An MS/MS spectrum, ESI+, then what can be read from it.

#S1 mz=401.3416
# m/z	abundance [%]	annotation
81.0701	30	C6H9+
93.0698	26	C7H9+
95.0856	25	C7H11+
107.0855	38	C8H11+
121.1012	22
147.1167	26
257.2266	92	C19H29+ (loss of C8H16O2)
281.2263	55
299.2372	100	C21H31O+ (loss of C6H14O)
355.3359	33	C26H43+ (loss of CH2O2)
Result: Ion formula C27H45O2+; adduct and structure open. Class: Steroids and steroid derivatives. Confidence 0.98. Observed at 7.7 min.
Ranked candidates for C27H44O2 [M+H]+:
CCCCCCOC1CCC2(C)C(=CCC3C2CCC2(C)C(C(C)=O)CCC32)C1, p=0.22
not listed, p=0.78

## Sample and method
Source given for the study: environmental samples
Mass spectrometer: Q Exactive
Study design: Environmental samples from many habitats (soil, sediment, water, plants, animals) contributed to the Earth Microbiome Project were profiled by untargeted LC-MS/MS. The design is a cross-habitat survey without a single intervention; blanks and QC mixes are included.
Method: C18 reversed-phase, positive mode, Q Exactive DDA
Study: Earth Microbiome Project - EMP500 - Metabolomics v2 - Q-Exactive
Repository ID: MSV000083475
